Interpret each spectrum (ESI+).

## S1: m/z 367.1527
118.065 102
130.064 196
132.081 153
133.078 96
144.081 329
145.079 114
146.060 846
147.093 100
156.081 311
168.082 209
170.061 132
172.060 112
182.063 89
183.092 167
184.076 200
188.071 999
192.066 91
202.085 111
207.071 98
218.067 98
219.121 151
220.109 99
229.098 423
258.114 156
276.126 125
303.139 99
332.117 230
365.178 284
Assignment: Formula C17H22N2O7, ion [M+H]+. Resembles 1-beta-D-Glucopyranosyl-L-tryptophan (NC(Cc1cn(C2OC(CO)C(O)C(O)C2O)c2ccccc12)C(=O)O) but not peak for peak; possibly an isomer. Elutes at 3.8 min.
Peak formulas, by exact mass: 118.065: C8H8N+ | 130.064: C9H8N+ | 132.081: C9H10N+ | 144.081: C10H10N+ | 146.060: C9H8NO+ | 156.081: C11H10N+ | 170.061: C11H8NO+ | 172.060: C7H10NO4+ | 183.092: C12H11N2+ | 184.076: C12H10NO+ | 188.071: C11H10NO2+ | 202.085: C12H12NO2+ | 218.067: C8H12NO6+ | 229.098: C13H13N2O2+ | 258.114: C15H16NO3+

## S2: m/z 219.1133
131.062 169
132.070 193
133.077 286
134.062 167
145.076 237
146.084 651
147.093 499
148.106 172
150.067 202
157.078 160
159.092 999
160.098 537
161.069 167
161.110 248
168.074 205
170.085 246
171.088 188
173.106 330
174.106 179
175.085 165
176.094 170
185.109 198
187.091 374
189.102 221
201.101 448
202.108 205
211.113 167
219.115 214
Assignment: The ion is C12H15N2O2+. Elutes at 3.7 min.
Peak formulas, by exact mass: 133.077: C8H9N2+ | 145.076: C9H9N2+ | 146.084: C9H10N2+• | 147.093: C9H11N2+ | 150.067: C9H10O2+• | 159.092: C10H11N2+ | 160.098: C10H12N2+• | 170.085: C11H10N2+• | 173.106: C11H13N2+ | 175.085: C10H11N2O+ | 176.094: C10H12N2O+• | 189.102: C11H13N2O+ | 201.101: C12H13N2O+ | 219.115: C12H15N2O2+ (precursor)

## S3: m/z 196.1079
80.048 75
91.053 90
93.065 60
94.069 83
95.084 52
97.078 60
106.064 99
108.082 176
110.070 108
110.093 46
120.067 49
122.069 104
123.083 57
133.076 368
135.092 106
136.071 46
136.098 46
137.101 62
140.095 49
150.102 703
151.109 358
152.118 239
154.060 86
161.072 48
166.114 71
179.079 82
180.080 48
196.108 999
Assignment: Ion C9H14N3O2+, likely [M+H]+ of C9H13N3O2; structure open. Elutes at 3.2 min.
Peak formulas, by exact mass: 91.053: C7H7+ | 93.065: C2H9N2O2+ | 95.084: C7H11+ | 106.064: C7H8N+ | 110.070: C5H8N3+ | 133.076: C8H9N2+ | 135.092: C8H11N2+ | 150.102: C8H12N3+ | 151.109: C8H13N3+• | 152.118: C8H14N3+ | 154.060: C6H8N3O2+ | 161.072: C9H9N2O+ | 196.108: C9H14N3O2+ (precursor)

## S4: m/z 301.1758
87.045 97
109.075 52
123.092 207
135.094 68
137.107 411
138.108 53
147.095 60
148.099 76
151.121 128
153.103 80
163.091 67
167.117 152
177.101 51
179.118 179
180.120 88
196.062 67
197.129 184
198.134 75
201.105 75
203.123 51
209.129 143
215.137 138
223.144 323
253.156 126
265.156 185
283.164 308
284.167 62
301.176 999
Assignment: Best formula C14H24N2O5 as [M+H]+; not identified further. Elutes at 2.9 min.
Peak formulas, by exact mass: 87.045: C4H7O2+ | 123.092: C7H11N2+ | 137.107: C8H13N2+ | 148.099: C9H12N2+• | 153.103: C8H13N2O+ | 167.117: C9H15N2O+ | 179.118: C10H15N2O+ | 197.129: C10H17N2O2+ | 209.129: C11H17N2O2+ | 215.137: C10H19N2O3+ | 223.144: C12H19N2O2+ | 253.156: C13H21N2O3+ | 265.156: C14H21N2O3+ | 283.164: C14H23N2O4+ | 301.176: C14H25N2O5+ (precursor)

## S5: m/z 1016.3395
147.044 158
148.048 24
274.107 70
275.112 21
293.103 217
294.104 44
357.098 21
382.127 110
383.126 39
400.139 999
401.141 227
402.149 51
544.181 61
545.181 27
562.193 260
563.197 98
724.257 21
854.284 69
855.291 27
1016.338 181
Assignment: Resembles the [M]+ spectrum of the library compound (COc1cc(-c2[o+]c3cccc(OC4OC(CO)C(O)C(O)C4O)c3cc2OC2OC(COC3OC(C)C(OC(=O)C=Cc4ccc(O)cc4)C(O)C3O)C(O)C(O)C2O)cc(O)c1O, m/z 917.2710); the precursor differs by +C5H9NO. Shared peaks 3, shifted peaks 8. That gives C48H58NO23+. The scaffold is a hypothesis. Elutes at 4.8 min.
Peak formulas, by exact mass: 147.044: C9H7O2+ | 293.103: C15H17O6+ | 400.139: C21H22NO7+ | 402.149: C28H20NO2+ | 854.284: C42H48NO18+ | 1016.338: C48H58NO23+ (precursor)

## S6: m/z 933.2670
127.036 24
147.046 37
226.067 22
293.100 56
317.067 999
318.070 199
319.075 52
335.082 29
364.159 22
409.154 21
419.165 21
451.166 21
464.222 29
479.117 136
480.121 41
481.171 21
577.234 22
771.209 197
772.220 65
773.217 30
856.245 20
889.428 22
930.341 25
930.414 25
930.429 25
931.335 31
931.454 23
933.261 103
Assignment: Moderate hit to Petunidin-3-coumaroyl rutinoside-5-glucoside, COc1cc(-c2[o+]c3cc(O)cc(OC4OC(CO)C(O)C(O)C4O)c3cc2OC2OC(COC3OC(C)C(OC(=O)C=Cc4ccc(O)cc4)C(O)C3O)C(O)C(O)C2O)cc(O)c1O; C43H49O23 as [M]+. The formula is firmer than the structure. Elutes at 4.7 min.
Peak formulas, by exact mass: 317.067: C16H13O7+ | 479.117: C22H23O12+ | 771.209: C37H39O18+ | 773.217: C33H41O21+ | 933.261: C43H49O23+ (precursor)

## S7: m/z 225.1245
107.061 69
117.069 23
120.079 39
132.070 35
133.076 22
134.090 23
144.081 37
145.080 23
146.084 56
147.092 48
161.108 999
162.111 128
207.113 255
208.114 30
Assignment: Ion C11H17N2O3+, likely [M+H]+ of C11H16N2O3; structure open. Elutes at 3.9 min.
Peak formulas, by exact mass: 107.061: C6H7N2+ | 147.092: C9H11N2+ | 161.108: C10H13N2+ | 207.113: C11H15N2O2+

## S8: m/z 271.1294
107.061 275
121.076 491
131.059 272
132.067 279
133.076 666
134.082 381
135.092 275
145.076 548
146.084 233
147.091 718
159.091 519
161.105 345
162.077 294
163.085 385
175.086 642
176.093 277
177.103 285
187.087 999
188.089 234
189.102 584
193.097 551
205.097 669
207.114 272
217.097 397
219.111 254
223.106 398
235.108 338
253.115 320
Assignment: Ion C12H19N2O5+, likely [M+H]+ of C12H18N2O5; structure open. Elutes at 2.8 min.
Peak formulas, by exact mass: 107.061: C6H7N2+ | 121.076: C7H9N2+ | 131.059: C8H7N2+ | 132.067: C8H8N2+• | 133.076: C8H9N2+ | 134.082: C5H12NO3+ | 135.092: C8H11N2+ | 145.076: C9H9N2+ | 146.084: C9H10N2+• | 147.091: C9H11N2+ | 159.091: C10H11N2+ | 162.077: C6H12NO4+ | 175.086: C10H11N2O+ | 177.103: C10H13N2O+ | 187.087: C11H11N2O+ | 189.102: C11H13N2O+ | 193.097: C10H13N2O2+ | 205.097: C11H13N2O2+ | 207.114: C11H15N2O2+ | 217.097: C12H13N2O2+ | 223.106: C11H15N2O3+ | 235.108: C12H15N2O3+
Chance of each structure: 43% OCC(O)C=Cc1cnc(CC(O)C(O)CO)cn1 as [M+H]+ | 6% 4-[6-(2,3,4-trihydroxybutyl)pyrazin-2-yl]butane-1,2,3-triol, OCC(O)C(O)Cc1cncc(CC(O)C(O)CO)n1 as [M+H-H2O]+ | 51% none of these

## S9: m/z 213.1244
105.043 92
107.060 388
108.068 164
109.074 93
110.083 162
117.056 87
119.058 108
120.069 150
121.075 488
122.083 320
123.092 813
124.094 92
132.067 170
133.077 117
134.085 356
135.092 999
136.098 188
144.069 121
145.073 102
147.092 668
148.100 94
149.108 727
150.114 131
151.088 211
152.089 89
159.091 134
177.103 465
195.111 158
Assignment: Ion C10H17N2O3+, likely [M+H]+ of C10H16N2O3; structure open. Likely class: Diazines. Elutes at 3.9 min.
Peak formulas, by exact mass: 107.060: C6H7N2+ | 108.068: C6H8N2+• | 120.069: C7H8N2+• | 121.075: C7H9N2+ | 122.083: C7H10N2+• | 123.092: C7H11N2+ | 132.067: C5H10NO3+ | 133.077: C8H9N2+ | 134.085: C8H10N2+• | 135.092: C8H11N2+ | 144.069: C9H8N2+• | 147.092: C9H11N2+ | 149.108: C9H13N2+ | 159.091: C10H11N2+ | 177.103: C10H13N2O+ | 195.111: C10H15N2O2+
Chance of each structure for C10H16N2O3 [M+H]+: 13% 4-(5,6-dimethylpyrazin-2-yl)butane-1,2,3-triol, Cc1ncc(CC(O)C(O)CO)nc1C | 6% Cc1cnc(C)c(CC(O)C(O)CO)n1 (in silico) | 3% Cc1cnc(CC(O)C(O)CO)c(C)n1 (in silico) | 78% none of these

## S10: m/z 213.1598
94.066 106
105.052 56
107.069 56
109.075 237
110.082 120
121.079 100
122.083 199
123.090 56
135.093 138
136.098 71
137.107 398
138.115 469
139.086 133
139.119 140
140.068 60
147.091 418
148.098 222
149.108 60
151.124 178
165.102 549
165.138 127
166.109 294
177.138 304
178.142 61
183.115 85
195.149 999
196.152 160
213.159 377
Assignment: The ion is C11H21N2O2+. Likely class: Azoles. Elutes at 3.4 min.
Peak formulas, by exact mass: 94.066: C6H8N+ | 109.075: C6H9N2+ | 122.083: C7H10N2+• | 135.093: C8H11N2+ | 137.107: C8H13N2+ | 139.086: C7H11N2O+ | 147.091: C9H11N2+ | 148.098: C9H12N2+• | 149.108: C9H13N2+ | 151.124: C9H15N2+ | 165.102: C9H13N2O+ | 165.138: C10H17N2+ | 166.109: C9H14N2O+• | 177.138: C11H17N2+ | 195.149: C11H19N2O+ | 213.159: C11H21N2O2+ (precursor)

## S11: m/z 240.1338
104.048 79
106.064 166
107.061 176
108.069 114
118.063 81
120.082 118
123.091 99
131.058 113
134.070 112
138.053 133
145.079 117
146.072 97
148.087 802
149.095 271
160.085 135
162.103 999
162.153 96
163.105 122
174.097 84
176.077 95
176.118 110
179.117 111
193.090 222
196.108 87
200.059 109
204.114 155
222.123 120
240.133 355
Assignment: Best ion formula, uncertain: C11H18N3O3+. Elutes at 2.6 min.
Peak formulas, by exact mass: 104.048: C7H6N+ | 106.064: C7H8N+ | 107.061: C6H7N2+ | 108.069: C6H8N2+• | 123.091: C7H11N2+ | 148.087: C8H10N3+ | 149.095: C10H13O+ | 162.103: C9H12N3+ | 176.118: C10H14N3+ | 179.117: C10H15N2O+ | 196.108: C9H14N3O2+ | 204.114: C11H14N3O+ | 222.123: C11H16N3O2+ | 240.133: C11H18N3O3+ (precursor)

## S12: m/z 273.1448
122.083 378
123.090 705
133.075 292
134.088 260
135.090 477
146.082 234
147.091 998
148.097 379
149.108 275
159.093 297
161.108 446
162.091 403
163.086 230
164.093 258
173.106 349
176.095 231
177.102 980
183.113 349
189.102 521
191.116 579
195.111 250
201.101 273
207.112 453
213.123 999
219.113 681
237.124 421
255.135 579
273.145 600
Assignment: Ion C12H21N2O5+, likely [M+H]+ of C12H20N2O5; structure open. Elutes at 3.4 min.
Peak formulas, by exact mass: 122.083: C7H10N2+• | 133.075: C8H9N2+ | 135.090: C8H11N2+ | 147.091: C9H11N2+ | 148.097: C6H14NO3+ | 149.108: C9H13N2+ | 161.108: C10H13N2+ | 162.091: C10H12NO+ | 163.086: C9H11N2O+ | 164.093: C6H14NO4+ | 173.106: C11H13N2+ | 176.095: C10H12N2O+• | 177.102: C10H13N2O+ | 183.113: C9H15N2O2+ | 189.102: C11H13N2O+ | 191.116: C11H15N2O+ | 207.112: C11H15N2O2+ | 213.123: C10H17N2O3+ | 219.113: C12H15N2O2+ | 237.124: C12H17N2O3+ | 255.135: C12H19N2O4+ | 273.145: C12H21N2O5+ (precursor)

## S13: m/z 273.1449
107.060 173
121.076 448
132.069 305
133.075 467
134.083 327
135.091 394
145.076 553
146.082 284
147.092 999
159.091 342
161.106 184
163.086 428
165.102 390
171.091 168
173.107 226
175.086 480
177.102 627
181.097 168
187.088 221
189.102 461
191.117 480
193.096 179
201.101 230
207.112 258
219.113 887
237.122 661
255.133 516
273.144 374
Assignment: Ion C12H21N2O5+, likely [M+H]+ of C12H20N2O5; structure open. Likely class: Diazines. Elutes at 2.7 min.
Peak formulas, by exact mass: 107.060: C6H7N2+ | 121.076: C7H9N2+ | 132.069: C8H8N2+• | 133.075: C8H9N2+ | 134.083: C8H10N2+• | 135.091: C8H11N2+ | 145.076: C9H9N2+ | 146.082: C6H12NO3+ | 147.092: C9H11N2+ | 159.091: C10H11N2+ | 161.106: C10H13N2+ | 163.086: C9H11N2O+ | 165.102: C9H13N2O+ | 171.091: C11H11N2+ | 173.107: C11H13N2+ | 175.086: C10H11N2O+ | 177.102: C10H13N2O+ | 181.097: C9H13N2O2+ | 187.088: C11H11N2O+ | 189.102: C11H13N2O+ | 191.117: C11H15N2O+ | 193.096: C10H13N2O2+ | 201.101: C12H13N2O+ | 207.112: C11H15N2O2+ | 219.113: C12H15N2O2+ | 237.122: C12H17N2O3+ | 255.133: C12H19N2O4+ | 273.144: C12H21N2O5+ (precursor)
Chance of each structure for C12H20N2O5 [M+H]+: 18% 4-[5-(3,4-dihydroxybutyl)pyrazin-2-yl]butane-1,2,3-triol, OCC(O)CCc1cnc(CC(O)C(O)CO)cn1 | 82% none of these

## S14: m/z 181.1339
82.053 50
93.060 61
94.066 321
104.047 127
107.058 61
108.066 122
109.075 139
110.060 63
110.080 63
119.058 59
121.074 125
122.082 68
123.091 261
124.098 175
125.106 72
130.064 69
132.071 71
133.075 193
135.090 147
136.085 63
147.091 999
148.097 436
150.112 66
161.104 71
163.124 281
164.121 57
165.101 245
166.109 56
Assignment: Ion C10H17N2O+, likely [M+H]+ of C10H16N2O; structure open. Elutes at 3.5 min.
Peak formulas, by exact mass: 94.066: C6H8N+ | 109.075: C6H9N2+ | 110.060: C6H8NO+ | 123.091: C7H11N2+ | 133.075: C8H9N2+ | 135.090: C8H11N2+ | 147.091: C9H11N2+ | 163.124: C10H15N2+ | 165.101: C9H13N2O+

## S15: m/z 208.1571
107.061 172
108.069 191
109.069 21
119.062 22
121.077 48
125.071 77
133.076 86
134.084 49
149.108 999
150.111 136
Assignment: Ion C10H18N5+, likely [M+H]+ of C10H17N5; structure open. Elutes at 4.0 min.
Peak formulas, by exact mass: 107.061: C6H7N2+ | 108.069: C6H8N2+• | 133.076: C8H9N2+ | 149.108: C9H13N2+

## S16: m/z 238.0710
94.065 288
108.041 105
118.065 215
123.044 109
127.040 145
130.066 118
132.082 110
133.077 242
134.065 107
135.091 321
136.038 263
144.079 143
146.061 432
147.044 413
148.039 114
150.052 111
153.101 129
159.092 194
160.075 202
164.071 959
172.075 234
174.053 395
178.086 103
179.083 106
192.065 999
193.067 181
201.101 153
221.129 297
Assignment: The ion is C11H12NO5+. Elutes at 3.5 min.
Peak formulas, by exact mass: 94.065: C6H8N+ | 118.065: C8H8N+ | 123.044: C7H7O2+ | 127.040: C6H7O3+ | 130.066: C9H8N+ | 132.082: C9H10N+ | 146.061: C9H8NO+ | 147.044: C9H7O2+ | 148.039: C8H6NO2+ | 160.075: C10H10NO+ | 164.071: C9H10NO2+ | 192.065: C10H10NO3+

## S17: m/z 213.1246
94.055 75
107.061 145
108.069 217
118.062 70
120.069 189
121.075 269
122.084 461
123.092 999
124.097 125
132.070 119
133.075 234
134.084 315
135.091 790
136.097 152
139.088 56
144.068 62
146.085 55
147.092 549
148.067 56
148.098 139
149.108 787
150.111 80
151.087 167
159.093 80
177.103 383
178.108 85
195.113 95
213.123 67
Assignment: Ion C10H17N2O3+, likely [M+H]+ of C10H16N2O3; structure open. Elutes at 3.9 min.
Peak formulas, by exact mass: 107.061: C6H7N2+ | 108.069: C6H8N2+• | 120.069: C7H8N2+• | 121.075: C7H9N2+ | 122.084: C7H10N2+• | 123.092: C7H11N2+ | 133.075: C8H9N2+ | 134.084: C8H10N2+• | 135.091: C8H11N2+ | 147.092: C9H11N2+ | 149.108: C9H13N2+ | 151.087: C8H11N2O+ | 159.093: C10H11N2+ | 177.103: C10H13N2O+ | 195.113: C10H15N2O2+ | 213.123: C10H17N2O3+ (precursor)
Chance of each structure for C10H16N2O3 [M+H]+: 13% 4-(5,6-dimethylpyrazin-2-yl)butane-1,2,3-triol, Cc1ncc(CC(O)C(O)CO)nc1C | 6% Cc1cnc(C)c(CC(O)C(O)CO)n1 (in silico) | 3% Cc1cnc(CC(O)C(O)CO)c(C)n1 (in silico) | 78% none of these

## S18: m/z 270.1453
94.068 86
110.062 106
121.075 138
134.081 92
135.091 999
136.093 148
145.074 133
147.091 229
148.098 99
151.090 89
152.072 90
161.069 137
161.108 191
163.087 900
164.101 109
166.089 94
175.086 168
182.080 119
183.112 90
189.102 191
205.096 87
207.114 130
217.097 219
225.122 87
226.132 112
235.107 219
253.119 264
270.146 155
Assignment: Ion C12H20N3O4+, likely [M+H]+ of C12H19N3O4; structure open. Elutes at 3.6 min.
Peak formulas, by exact mass: 121.075: C7H9N2+ | 134.081: C5H12NO3+ | 135.091: C8H11N2+ | 147.091: C9H11N2+ | 148.098: C6H14NO3+ | 161.108: C10H13N2+ | 163.087: C9H11N2O+ | 175.086: C10H11N2O+ | 182.080: C9H12NO3+ | 183.112: C9H15N2O2+ | 189.102: C11H13N2O+ | 205.096: C11H13N2O2+ | 207.114: C11H15N2O2+ | 217.097: C12H13N2O2+ | 225.122: C11H17N2O3+ | 226.132: C11H18N2O3+• | 235.107: C12H15N2O3+ | 253.119: C12H17N2O4+ | 270.146: C12H20N3O4+ (precursor)

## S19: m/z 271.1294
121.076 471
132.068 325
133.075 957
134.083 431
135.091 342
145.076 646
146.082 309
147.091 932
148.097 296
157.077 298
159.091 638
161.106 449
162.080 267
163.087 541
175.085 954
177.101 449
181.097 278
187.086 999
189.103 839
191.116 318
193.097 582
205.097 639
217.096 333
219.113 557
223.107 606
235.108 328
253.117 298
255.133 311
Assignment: Ion C12H19N2O5+, likely [M+H]+ of C12H18N2O5; structure open. Elutes at 2.7 min.
Peak formulas, by exact mass: 121.076: C7H9N2+ | 132.068: C8H8N2+• | 133.075: C8H9N2+ | 134.083: C8H10N2+• | 135.091: C8H11N2+ | 145.076: C9H9N2+ | 147.091: C9H11N2+ | 157.077: C10H9N2+ | 159.091: C10H11N2+ | 161.106: C10H13N2+ | 162.080: C9H10N2O+• | 163.087: C9H11N2O+ | 175.085: C10H11N2O+ | 177.101: C10H13N2O+ | 181.097: C9H13N2O2+ | 187.086: C11H11N2O+ | 189.103: C11H13N2O+ | 193.097: C10H13N2O2+ | 205.097: C11H13N2O2+ | 217.096: C12H13N2O2+ | 223.107: C11H15N2O3+ | 235.108: C12H15N2O3+ | 253.117: C12H17N2O4+
Chance of each structure: 43% OCC(O)C=Cc1cnc(CC(O)C(O)CO)cn1 as [M+H]+ | 6% 4-[6-(2,3,4-trihydroxybutyl)pyrazin-2-yl]butane-1,2,3-triol, OCC(O)C(O)Cc1cncc(CC(O)C(O)CO)n1 as [M+H-H2O]+ | 51% none of these

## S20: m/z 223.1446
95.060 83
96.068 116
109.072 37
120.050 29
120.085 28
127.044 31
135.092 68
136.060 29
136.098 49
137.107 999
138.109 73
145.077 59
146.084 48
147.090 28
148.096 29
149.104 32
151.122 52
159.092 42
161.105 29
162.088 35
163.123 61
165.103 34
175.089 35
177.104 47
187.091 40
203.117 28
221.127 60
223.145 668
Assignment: The ion is C12H19N2O2+. Elutes at 3.6 min.
Peak formulas, by exact mass: 95.060: C5H7N2+ | 135.092: C8H11N2+ | 137.107: C8H13N2+ | 151.122: C9H15N2+ | 159.092: C10H11N2+ | 163.123: C10H15N2+ | 223.145: C12H19N2O2+ (precursor)

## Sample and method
Organism or sample type: Solanum tuberosum
Acquired on: maXis Impact
Study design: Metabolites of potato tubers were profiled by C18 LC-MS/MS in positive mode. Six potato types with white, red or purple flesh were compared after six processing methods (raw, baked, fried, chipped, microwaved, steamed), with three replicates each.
Strain: All Blue
Treatment: Chips
Flesh color: Purple
Material: potato tuber
Method: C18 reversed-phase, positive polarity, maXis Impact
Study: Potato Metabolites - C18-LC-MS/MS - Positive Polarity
